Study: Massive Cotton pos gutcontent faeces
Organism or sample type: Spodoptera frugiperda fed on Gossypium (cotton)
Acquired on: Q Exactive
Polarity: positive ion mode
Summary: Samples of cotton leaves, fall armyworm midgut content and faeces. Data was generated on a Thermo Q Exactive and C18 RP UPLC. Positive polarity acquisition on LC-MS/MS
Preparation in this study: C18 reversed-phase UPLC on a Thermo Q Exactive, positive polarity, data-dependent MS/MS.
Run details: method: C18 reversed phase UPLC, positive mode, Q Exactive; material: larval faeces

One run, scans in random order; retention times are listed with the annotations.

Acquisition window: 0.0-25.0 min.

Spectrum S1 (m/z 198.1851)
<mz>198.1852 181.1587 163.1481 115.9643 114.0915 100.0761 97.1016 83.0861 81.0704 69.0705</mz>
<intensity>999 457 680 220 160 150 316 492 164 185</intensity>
<ion>"C12H24NO+ precursor" "C12H21O+ loss of NH3" "C12H19+ loss of H2O + NH3" "" "C6H12NO+ loss of C6H12" "C5H10NO+ loss of C7H14" "C7H13+" "C6H11+" "C6H9+" "C5H9+"</ion>
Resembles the [M+H-H2O]+ spectrum of 12-Hydroxy lauric acid (O=C(O)CCCCCCCCCCCO, m/z 199.1693); the precursor differs by +HN -O. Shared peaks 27, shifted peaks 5. Ion formula C12H24NO+. Suggests O replaced by NH (such as acid to amide). Treat the relationship as a lead only. Elutes at 1065 s.

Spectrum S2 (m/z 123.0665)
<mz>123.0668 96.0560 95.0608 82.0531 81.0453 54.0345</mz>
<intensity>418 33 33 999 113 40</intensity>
<ion>"C5H7N4+ precursor" "" "" "" "C4H5N2+ loss of CH2N2" ""</ion>
The ion is C5H7N4+. (p = 0.99). Elutes at 1410 s.

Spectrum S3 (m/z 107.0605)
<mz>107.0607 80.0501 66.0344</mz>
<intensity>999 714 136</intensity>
<ion>"C6H7N2+ precursor" "C5H6N+ loss of HCN" "C4H4N+ loss of C2H3N"</ion>
C6H7N2+; most likely C6H6N2 as [M+H]+. No structure assigned. (p = 0.92). Elutes at 1055 s.
Structure candidates for C6H6N2 [M+H]+, most likely first: hex-3-enedinitrile, N#CCC=CCC#N, p=0.08 | 2-Methyleneglutaronitrile, C=C(C#N)CCC#N, p=0.03 | none of these, p=0.89

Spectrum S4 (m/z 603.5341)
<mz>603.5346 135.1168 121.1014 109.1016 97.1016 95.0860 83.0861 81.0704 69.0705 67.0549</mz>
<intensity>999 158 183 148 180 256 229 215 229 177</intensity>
<ion>"C39H71O4+ precursor" "C10H15+" "C9H13+" "C8H13+" "C7H13+" "C7H11+" "C6H11+" "C6H9+" "C5H9+" "C5H7+"</ion>
C39H71O4+; most likely C39H72O5 as [M+H-H2O]+. No structure assigned. (p = 0.94). Elutes at 1090 s.

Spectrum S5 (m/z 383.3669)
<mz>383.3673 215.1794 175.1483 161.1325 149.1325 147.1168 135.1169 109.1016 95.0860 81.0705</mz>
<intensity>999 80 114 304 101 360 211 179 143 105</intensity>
<ion>"C28H47+ precursor" "C16H23+" "C13H19+" "C12H17+" "C11H17+" "C11H15+" "C10H15+" "C8H13+" "C7H11+" "C6H9+"</ion>
The ion is C28H47+. Class: Steroids and steroid derivatives. (p = 1.00). Elutes at 1030 s.
Structure candidates, most likely first: Campesterol, CC(C)C(C)CCC(C)C1CCC2C3CC=C4CC(O)CCC4(C)C3CCC12C as [M+H-H2O]+, p=0.26 | 6alpha-hydroxycampestanol, CC(C)C(C)CCC(C)C1CCC2C3CC(O)C4CC(O)CCC4(C)C3CCC12C as [M+H-2H2O]+, p=0.04 | none of these, p=0.70

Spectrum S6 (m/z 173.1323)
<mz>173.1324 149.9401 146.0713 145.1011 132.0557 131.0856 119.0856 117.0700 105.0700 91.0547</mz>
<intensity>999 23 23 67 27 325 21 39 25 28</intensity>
<ion>"C13H17+ precursor" "" "" "C11H13+ loss of C2H4" "" "C10H11+ loss of C3H6" "C9H11+ loss of C4H6" "C9H9+ loss of C4H8" "C8H9+ loss of C5H8" "C7H7+ loss of C6H10"</ion>
The ion is C13H17+. (p = 0.99). Elutes at 1076 s.

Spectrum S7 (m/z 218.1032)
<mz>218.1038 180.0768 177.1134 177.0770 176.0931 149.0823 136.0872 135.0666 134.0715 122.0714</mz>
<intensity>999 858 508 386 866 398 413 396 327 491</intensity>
<ion>"C10H12N5O+ precursor" "" "" "C8H9N4O+ loss of C2H3N" "C8H10N5+ loss of C2H2O" "C7H9N4+ loss of C3H3NO" "C7H10N3+ loss of C3H2N2O" "C6H7N4+ loss of C4H5NO" "C7H8N3+ loss of C3H4N2O" "C6H8N3+ loss of C4H4N2O"</ion>
The ion is C10H12N5O+. Another ion of the same compound would help confirm this. (p = 0.91). Elutes at 1170 s.

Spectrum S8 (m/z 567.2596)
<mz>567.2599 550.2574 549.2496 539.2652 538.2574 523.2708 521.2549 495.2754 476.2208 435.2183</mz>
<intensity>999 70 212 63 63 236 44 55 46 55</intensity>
<ion>"C33H35N4O5+ precursor" "C33H34N4O4+•" "C33H33N4O4+ loss of H2O" "C32H35N4O4+ loss of CO" "C32H34N4O4+•" "C32H35N4O3+ loss of CO2" "C32H33N4O3+ loss of CH2O2" "C31H35N4O2+ loss of C2O3" "C27H30N3O5+ loss of C6H5N" ""</ion>
C33H35N4O5+; most likely C33H34N4O5 as [M+H]+. No structure assigned. Class: Tetrapyrroles and derivatives. (p = 0.95). Elutes at 1022 s.
Structure candidates for C33H34N4O5 [M+H]+, most likely first: C=Cc1c2[nH]c(c1C)C=C1NC(=C3c4[nH]c(c(C)c4C(=O)C3C(=O)O)C=c3[nH]c(c(C)c3C)=C2)C(CCC(=O)O)C1C, p=0.08 | C=CC1=c2cc(C)c([nH]2)=Cc2[nH]c(c(CCC(=O)O)c2C)C=c2[nH]c(c(C)c2CCC(=O)O)=C(C=O)c2cc(C)c1[nH]2, p=0.04 | none of these, p=0.88

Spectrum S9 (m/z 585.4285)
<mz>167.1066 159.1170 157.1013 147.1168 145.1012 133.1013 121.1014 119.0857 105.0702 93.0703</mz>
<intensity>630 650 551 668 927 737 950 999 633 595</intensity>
<ion>"" "C12H15+" "C12H13+" "C11H15+" "C11H13+" "C10H13+" "C9H13+" "C9H11+" "C8H9+" "C7H9+"</ion>
Level 3: C40H56O3 | [M+H]+ | Antheraxanthin or isomer | CC(C=CC=C(C)C=CC1=C(C)CC(O)CC1(C)C)=CC=CC=C(C)C=CC=C(C)C=CC12OC1(C)CC(O)CC2(C)C. Elutes at 1150 s.

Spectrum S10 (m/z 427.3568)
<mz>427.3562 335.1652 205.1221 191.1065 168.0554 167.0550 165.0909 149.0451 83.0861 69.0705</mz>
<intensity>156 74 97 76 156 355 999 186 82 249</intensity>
<ion>"C29H47O2+ precursor" "" "C13H17O2+" "C12H15O2+" "" "" "C10H13O2+" "" "C6H11+" "C5H9+"</ion>
C29H47O2+; most likely C29H46O2 as [M+H]+. No structure assigned. (p = 0.91). Elutes at 1034 s.
Structure candidates for C29H46O2 [M+H]+, most likely first: CC(C)=CCCC(C)=CCCC(C)CCCC1(C)CCc2c(C)c(O)c(C)c(C)c2O1, p=0.34 | Cc1c(C)c2c(c(C)c1O)CCC(C)(CCCC(C)CC=CC(C)C=CCC(C)C)O2, p=0.04 | CC(C)=CCCC(C)CCCC(C)=CCCC1(C)CCc2c(C)c(O)c(C)c(C)c2O1 (in silico), p=0.03 | none of these, p=0.59

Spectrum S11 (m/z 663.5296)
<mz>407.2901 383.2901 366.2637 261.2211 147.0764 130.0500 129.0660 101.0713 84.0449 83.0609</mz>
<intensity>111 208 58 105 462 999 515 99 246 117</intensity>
<ion>"C23H39N2O4+" "C21H39N2O4+" "C21H36NO4+" "C18H29O+" "C5H11N2O3+" "C5H8NO3+" "C5H9N2O2+" "C4H9N2O+" "C4H6NO+" "C4H7N2+"</ion>
C39H71N2O6+; most likely C39H70N2O6 as [M+H]+. No structure assigned. (p = 0.91). Elutes at 1201 s.
Structure candidates for C39H70N2O6 [M+H]+, most likely first: CCCCCC=CCC=CC(CCCCCCC(=O)NC(CCC(N)=O)C(=O)O)OC(=O)CCCCCCCCCCCCCCC (in silico), p=0.19 | none of these, p=0.81

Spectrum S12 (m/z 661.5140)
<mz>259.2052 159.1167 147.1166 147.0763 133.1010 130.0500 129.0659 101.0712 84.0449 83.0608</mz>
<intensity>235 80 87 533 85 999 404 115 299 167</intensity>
<ion>"" "C12H15+" "C11H15+" "C5H11N2O3+" "C10H13+" "C5H8NO3+" "C5H9N2O2+" "C4H9N2O+" "C4H6NO+" "C4H7N2+"</ion>
C39H69N2O6+; most likely C39H68N2O6 as [M+H]+. No structure assigned. (p = 0.90). Elutes at 1128 s.
Structure candidates for C39H68N2O6 [M+H]+, most likely first: CCC=CCC=CCC=CC(CCCCCCC(=O)NC(CCC(N)=O)C(=O)O)OC(=O)CCCCCCCCCCCCCCC (in silico), p=0.08 | CCCCCCCCCCCCCCCC(=O)OC(C)C=CCC=CCC=CCCCCCCCC(=O)NC(CCC(N)=O)C(=O)O (in silico), p=0.05 | CCC=CCC=CC(C=CCCCCCCCC(=O)NC(CCC(N)=O)C(=O)O)OC(=O)CCCCCCCCCCCCCCC (in silico), p=0.03 | none of these, p=0.84

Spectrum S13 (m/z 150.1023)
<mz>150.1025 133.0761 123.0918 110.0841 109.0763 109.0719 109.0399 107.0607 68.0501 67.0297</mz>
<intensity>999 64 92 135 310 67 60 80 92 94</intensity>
<ion>"C8H12N3+ precursor" "C8H9N2+ loss of NH3" "C7H11N2+ loss of HCN" "" "C6H9N2+ loss of C2H3N" "" "" "C6H7N2+ loss of C2H5N" "C4H6N+ loss of C4H6N2" "C3H3N2+ loss of C5H9N"</ion>
The ion is C8H12N3+. (p = 0.97). Elutes at 1213 s.

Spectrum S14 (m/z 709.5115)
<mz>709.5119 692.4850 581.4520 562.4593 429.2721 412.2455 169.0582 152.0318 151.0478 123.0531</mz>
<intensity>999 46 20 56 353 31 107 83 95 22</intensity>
<ion>"C41H70N2NaO6+ precursor" "" "" "C36H61NNaO2+" "C23H38N2NaO4+" "C23H35NNaO4+" "C5H10N2NaO3+" "C5H7NNaO3+" "C5H8N2NaO2+" "C4H8N2NaO+"</ion>
C41H70N2NaO6+; most likely C41H70N2O6 as [M+Na]+. No structure assigned. (p = 0.97). Elutes at 1071 s.
Structure candidates for C41H70N2O6 [M+Na]+, most likely first: CCCCCC=CCC=CCCCCCCCC(=O)OC(C)CCCC=CCC=CCCCCCCCC(=O)NC(CCC(N)=O)C(=O)O, p=0.11 | CCCCCC=CCC=CCCCCCCCC(=O)OC(C=CCC=CCCCCC)CCCCCCC(=O)NC(CCC(N)=O)C(=O)O (in silico), p=0.04 | none of these, p=0.85

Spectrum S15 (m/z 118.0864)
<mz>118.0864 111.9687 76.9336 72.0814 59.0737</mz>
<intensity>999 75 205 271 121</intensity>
<ion>"C5H12NO2+ precursor" "" "" "C4H10N+ loss of CH2O2" ""</ion>
The ion is C5H12NO2+. (p = 0.92). Elutes at 1470 s.

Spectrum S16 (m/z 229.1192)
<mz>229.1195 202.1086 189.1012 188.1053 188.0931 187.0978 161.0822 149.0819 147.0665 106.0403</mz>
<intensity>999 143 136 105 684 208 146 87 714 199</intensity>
<ion>"C11H13N6+ precursor" "C10H12N5+ loss of HCN" "C9H11N5+•" "C10H12N4+•" "C9H10N5+ loss of C2H3N" "C10H11N4+ loss of CH2N2" "C8H9N4+ loss of C3H4N2" "C7H9N4+ loss of C4H4N2" "C7H7N4+ loss of C4H6N2" "C5H4N3+"</ion>
The ion is C11H13N6+. Another ion of the same compound would help confirm this. (p = 0.96). Elutes at 1161 s.

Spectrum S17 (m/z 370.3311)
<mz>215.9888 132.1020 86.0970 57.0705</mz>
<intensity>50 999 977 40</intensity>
<ion>"" "C6H14NO2+" "C5H12N+" "C4H9+"</ion>
C22H44NO3+; most likely C22H43NO3 as [M+H]+. No structure assigned. (p = 0.99). Elutes at 1058 s.
Structure candidates for C22H43NO3 [M+H]+, most likely first: Leu-C16:0, CCCCCCCCCCCCCCCC(=O)NC(CC(C)C)C(=O)O, p=0.30 | N-Palmitoyl isoleucine, CCCCCCCCCCCCCCCC(=O)NC(C(=O)O)C(C)CC, p=0.09 | none of these, p=0.61

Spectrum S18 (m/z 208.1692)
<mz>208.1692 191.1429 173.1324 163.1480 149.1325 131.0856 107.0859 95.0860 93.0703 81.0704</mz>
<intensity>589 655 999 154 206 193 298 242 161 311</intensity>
<ion>"C13H22NO+ precursor" "C13H19O+ loss of NH3" "C13H17+ loss of H2O + NH3" "C12H19+ loss of CH3NO" "C11H17+ loss of C2H5NO" "C10H11+ loss of C3H11NO" "C8H11+" "C7H11+" "C7H9+" "C6H9+"</ion>
The ion is C13H22NO+. (p = 0.99). Elutes at 1065 s.
